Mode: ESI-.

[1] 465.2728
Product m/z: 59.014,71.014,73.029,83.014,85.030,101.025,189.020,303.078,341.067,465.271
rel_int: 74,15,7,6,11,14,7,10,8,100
ann: C2H3O2-,C3H3O2-,C3H5O2-,C4H3O2-,C4H5O2-,C4H5O3-,-,-,-,C22H41O10- precursor
Annotation?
Ion C22H41O10-, likely [M-H]- of C22H42O10; structure open. Collision energy 27.5.

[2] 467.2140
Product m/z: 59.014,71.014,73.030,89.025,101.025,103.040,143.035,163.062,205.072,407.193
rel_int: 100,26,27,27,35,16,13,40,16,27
ann: C2H3O2-,C3H3O2-,C3H5O2-,C3H5O3-,C4H5O3-,C4H7O3-,C6H7O4-,C6H11O5-,C8H13O6-,C18H31O10-
What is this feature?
The ion is C20H35O12-. Class: Fatty Acyls. Collision energy 27.5.

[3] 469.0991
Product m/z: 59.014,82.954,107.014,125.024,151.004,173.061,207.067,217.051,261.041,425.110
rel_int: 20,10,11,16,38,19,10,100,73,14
ann: C2H3O2-,-,-,C6H5O3-,-,C11H9O2-,C11H11O4-,C12H9O4-,C13H9O6-,C19H21O11-
Annotation?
Tentative composition C20H21O13-. Collision energy 27.5.

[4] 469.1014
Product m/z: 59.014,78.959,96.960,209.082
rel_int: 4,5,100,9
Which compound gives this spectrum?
Unassigned. Collision energy 27.5.

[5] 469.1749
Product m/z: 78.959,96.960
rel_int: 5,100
ann: -,HO4S-
Which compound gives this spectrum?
Ion C19H33O11S-, likely [M-H]- of C19H34O11S; structure open. Collision energy 27.5.
Structure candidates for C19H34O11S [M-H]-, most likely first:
CC(C=CC1C(C)C(O)C(O)CC1(C)C)OC1OC(CO)C(OS(=O)(=O)O)C(O)C1O: 0.10
other: 0.90

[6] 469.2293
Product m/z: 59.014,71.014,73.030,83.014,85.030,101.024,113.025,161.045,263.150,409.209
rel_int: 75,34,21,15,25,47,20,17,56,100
ann: C2H3O2-,C3H3O2-,C3H5O2-,C4H3O2-,C4H5O2-,C4H5O3-,C5H5O3-,C6H9O5-,C12H23O6-,C18H33O10-
What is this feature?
Ion C20H37O12-, likely [M+CH3COO]- of C18H34O10; structure open. Class: Fatty Acyls. Collision energy 27.5.
Structure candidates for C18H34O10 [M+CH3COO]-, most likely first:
CCCCCCOC1OC(COC2OC(C)C(O)C(O)C2O)C(O)C(O)C1O (in silico): 0.07
CC(C)CCCOC1OC(COC2OC(C)C(O)C(O)C2O)C(O)C(O)C1O (in silico): 0.04
other: 0.89

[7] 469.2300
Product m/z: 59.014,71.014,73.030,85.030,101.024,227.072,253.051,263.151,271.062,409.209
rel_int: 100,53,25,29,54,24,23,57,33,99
ann: C2H3O2-,C3H3O2-,C3H5O2-,C4H5O2-,C4H5O3-,C14H11O3-,C15H9O4-,C12H23O6-,-,C18H33O10-
What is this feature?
Ion C20H37O12-, likely [M+CH3COO]- of C18H34O10; structure open. Class: Fatty Acyls. Collision energy 27.5.
Structure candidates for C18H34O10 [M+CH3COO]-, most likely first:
CCCCCCOC1OC(COC2OC(C)C(O)C(O)C2O)C(O)C(O)C1O (in silico): 0.07
CC(C)CCCOC1OC(COC2OC(C)C(O)C(O)C2O)C(O)C(O)C1O (in silico): 0.04
other: 0.89

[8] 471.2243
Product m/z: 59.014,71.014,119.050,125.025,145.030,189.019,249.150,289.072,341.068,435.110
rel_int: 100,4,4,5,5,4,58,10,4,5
ann: C2H3O2-,-,-,C6H5O3-,C9H5O2-,-,C15H21O3-,-,-,-
Which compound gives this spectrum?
The ion is C23H35O10-. Collision energy 27.5.

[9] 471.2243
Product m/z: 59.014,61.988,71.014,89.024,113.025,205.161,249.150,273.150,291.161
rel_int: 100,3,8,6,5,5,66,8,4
ann: C2H3O2-,-,C3H3O2-,C3H5O3-,C5H5O3-,C14H21O-,C15H21O3-,C17H21O3-,-
Annotation?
The ion is C23H35O10-. Collision energy 27.5.

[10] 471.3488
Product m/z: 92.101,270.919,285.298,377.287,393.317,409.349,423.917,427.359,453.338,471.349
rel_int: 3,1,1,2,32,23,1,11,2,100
ann: -,-,-,-,C28H41O-,C29H45O-,-,C29H47O2-,C30H45O3-,C30H47O4- precursor
Identity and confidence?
Ion C30H47O4-, likely [M-H]- of C30H48O4; structure open. Class: Prenol lipids. Collision energy 27.5.

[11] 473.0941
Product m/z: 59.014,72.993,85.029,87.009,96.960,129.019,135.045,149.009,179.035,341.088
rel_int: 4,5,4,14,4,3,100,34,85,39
ann: C2H3O2-,C2HO3-,-,C3H3O3-,-,-,C8H7O2-,C4H5O6-,C9H7O4-,C15H17O9-
Identity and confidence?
Ion C19H21O14-, likely [M-H]- of C19H22O14; structure open. Collision energy 27.5.

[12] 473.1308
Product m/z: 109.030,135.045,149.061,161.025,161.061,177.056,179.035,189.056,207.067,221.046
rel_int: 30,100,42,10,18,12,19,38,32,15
ann: C6H5O2-,C8H7O2-,C9H9O2-,C9H5O3-,C10H9O2-,C10H9O3-,C9H7O4-,C11H9O3-,C11H11O4-,C11H9O5-
What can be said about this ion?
Ion C20H25O13-, likely [M-H]- of C20H26O13; structure open. Collision energy 27.5.

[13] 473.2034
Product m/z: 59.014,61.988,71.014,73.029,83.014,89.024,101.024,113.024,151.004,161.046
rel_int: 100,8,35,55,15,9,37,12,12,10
ann: C2H3O2-,-,C3H3O2-,C3H5O2-,C4H3O2-,C3H5O3-,C4H5O3-,C5H5O3-,-,C6H9O5-
Which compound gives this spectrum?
The ion is C22H33O11-. Collision energy 27.5.

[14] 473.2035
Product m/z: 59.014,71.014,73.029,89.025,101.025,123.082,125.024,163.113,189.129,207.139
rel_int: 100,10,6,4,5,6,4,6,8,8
ann: C2H3O2-,C3H3O2-,C3H5O2-,-,C4H5O3-,C8H11O-,C6H5O3-,C11H15O-,C13H17O-,C13H19O2-
Best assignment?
Ion C22H33O11-, likely [M-H]- of C22H34O11; structure open. Collision energy 27.5.

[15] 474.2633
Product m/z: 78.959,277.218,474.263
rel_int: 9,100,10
ann: O3P-,C18H29O2-,C23H41NO7P- precursor
Best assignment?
Lipid: LPE 18:3 (C23H42NO7P, [M-H]-). The chain is known only by its carbons and double bonds. Collision energy 27.5.

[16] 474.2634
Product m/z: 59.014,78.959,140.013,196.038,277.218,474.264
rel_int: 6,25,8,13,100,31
ann: C2H3O2-,O3P-,C2H7NO4P-,C5H11NO5P-,C18H29O2-,C23H41NO7P- precursor
Annotation?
Level 3: LPE 18:3 | C23H42NO7P | [M-H]-. Collision energy 27.5.

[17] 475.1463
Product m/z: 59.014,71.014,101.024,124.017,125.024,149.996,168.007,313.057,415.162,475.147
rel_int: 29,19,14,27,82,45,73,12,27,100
ann: C2H3O2-,C3H3O2-,C4H5O3-,C6H4O3-•,C6H5O3-,-,C7H4O5-•,C13H13O9-,-,C20H27O13- precursor
Best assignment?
Ion C20H27O13-, likely [M-H]- of C20H28O13; structure open. Collision energy 27.5.

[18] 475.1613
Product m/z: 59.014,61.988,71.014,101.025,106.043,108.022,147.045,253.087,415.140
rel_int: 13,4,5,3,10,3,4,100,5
ann: C2H3O2-,-,C3H3O2-,-,C7H6O-•,-,C9H7O2-,C16H13O3-,C22H23O8-
What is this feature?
The ion is C24H27O10-. Collision energy 27.5.

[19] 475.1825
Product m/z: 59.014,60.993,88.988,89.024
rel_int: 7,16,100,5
ann: C2H3O2-,CHO3-,C2HO4-,C3H5O3-
Annotation?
Precursor ion composition C21H31O12-; no structure assigned. Collision energy 27.5.

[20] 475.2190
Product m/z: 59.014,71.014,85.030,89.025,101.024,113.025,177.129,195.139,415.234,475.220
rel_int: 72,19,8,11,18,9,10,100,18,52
ann: C2H3O2-,C3H3O2-,C4H5O2-,C3H5O3-,C4H5O3-,C5H5O3-,C12H17O-,C12H19O2-,-,C22H35O11- precursor
What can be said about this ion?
Ion C22H35O11-, likely [M-H]- of C22H36O11; structure open. Collision energy 27.5.

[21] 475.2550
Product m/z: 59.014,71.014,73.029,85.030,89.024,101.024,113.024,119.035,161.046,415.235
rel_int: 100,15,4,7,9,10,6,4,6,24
ann: C2H3O2-,C3H3O2-,C3H5O2-,C4H5O2-,C3H5O3-,C4H5O3-,C5H5O3-,-,C6H9O5-,C21H35O8-
Annotation?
The ion is C23H39O10-. Collision energy 27.5.

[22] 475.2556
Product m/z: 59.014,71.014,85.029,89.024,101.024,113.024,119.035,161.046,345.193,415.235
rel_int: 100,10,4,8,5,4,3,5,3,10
ann: C2H3O2-,C3H3O2-,-,C3H5O3-,C4H5O3-,C5H5O3-,-,C6H9O5-,-,C21H35O8-
Best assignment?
The ion is C23H39O10-. Collision energy 27.5.

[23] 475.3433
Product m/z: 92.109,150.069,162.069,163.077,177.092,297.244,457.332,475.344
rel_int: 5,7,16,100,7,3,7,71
ann: -,-,C10H10O2-•,C10H11O2-,C11H13O2-,-,C29H45O4-,C29H47O5- precursor
Best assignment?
The ion is C29H47O5-. Class: Prenol lipids. Collision energy 27.5.

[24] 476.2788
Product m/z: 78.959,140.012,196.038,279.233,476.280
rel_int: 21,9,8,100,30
ann: O3P-,C2H7NO4P-,C5H11NO5P-,C18H31O2-,C23H43NO7P- precursor
Annotation?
Lipid: LPE 18:2 (C23H44NO7P, [M-H]-). Collision energy 27.5.

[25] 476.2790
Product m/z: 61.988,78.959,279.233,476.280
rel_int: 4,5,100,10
ann: -,O3P-,C18H31O2-,C23H43NO7P- precursor
What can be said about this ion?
[M-H]- of LPE 18:2, C23H44NO7P (rule-based lipid annotation). Double-bond position and branching are not determined. Collision energy 27.5.

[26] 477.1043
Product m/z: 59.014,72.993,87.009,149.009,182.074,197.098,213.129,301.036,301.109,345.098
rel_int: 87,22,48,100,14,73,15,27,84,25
ann: C2H3O2-,C2HO3-,C3H3O3-,C4H5O6-,C13H10O-•,C14H13O-,C15H17O-,C15H9O7-,C17H17O5-,C18H17O7-
What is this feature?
Ion C22H21O12-, likely [M-H]- of C22H22O12; structure open. Collision energy 27.5.

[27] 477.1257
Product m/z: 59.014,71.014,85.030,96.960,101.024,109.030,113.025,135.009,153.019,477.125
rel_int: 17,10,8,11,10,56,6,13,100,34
ann: C2H3O2-,C3H3O2-,-,-,C4H5O3-,C6H5O2-,C5H5O3-,-,C7H5O4-,C19H25O14- precursor
What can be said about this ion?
Level 3: related to the [M-H]- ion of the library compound, COc1cc(O)cc(C)c1C(=O)OC1C(CO)OC(OC2C(O)C(O)C(O)C(O)C2O)C(O)C1O, with -C2H4 (-28.0313 Da). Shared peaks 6, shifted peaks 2. Formula C19H26O14, [M-H]-. The formula is firmer than the structure. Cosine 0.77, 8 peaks. Collision energy 27.5.

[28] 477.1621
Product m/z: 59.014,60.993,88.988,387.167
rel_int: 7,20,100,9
ann: C2H3O2-,CHO3-,C2HO4-,C18H27O9-
Which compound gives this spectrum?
The ion is C20H29O13-. Collision energy 27.5.

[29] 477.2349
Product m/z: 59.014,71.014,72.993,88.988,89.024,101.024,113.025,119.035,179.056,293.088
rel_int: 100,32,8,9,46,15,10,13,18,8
ann: C2H3O2-,C3H3O2-,C2HO3-,-,C3H5O3-,C4H5O3-,C5H5O3-,C4H7O4-,C6H11O6-,-
Annotation?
Level 3: related to the [M-H]- ion of Geranyl 6-O-alpha-L-arabinofuranosyl-beta-D-glucopyranoside, CC(C)=CCCC(C)=CCOC1OC(COC2OC(CO)C(O)C2O)C(O)C(O)C1O, with +CH2O (+30.0106 Da). 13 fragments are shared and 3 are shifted. That gives C22H38O11 ([M-H]-). The scaffold is a hypothesis. Collision energy 27.5.

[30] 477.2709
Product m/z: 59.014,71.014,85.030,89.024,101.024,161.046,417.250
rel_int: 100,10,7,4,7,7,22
ann: C2H3O2-,C3H3O2-,C4H5O2-,-,C4H5O3-,C6H9O5-,C21H37O8-
Annotation?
The ion is C23H41O10-. Collision energy 27.5.

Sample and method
Species named by the depositors: Cercis glabra
Instrument: Q Exactive
Study: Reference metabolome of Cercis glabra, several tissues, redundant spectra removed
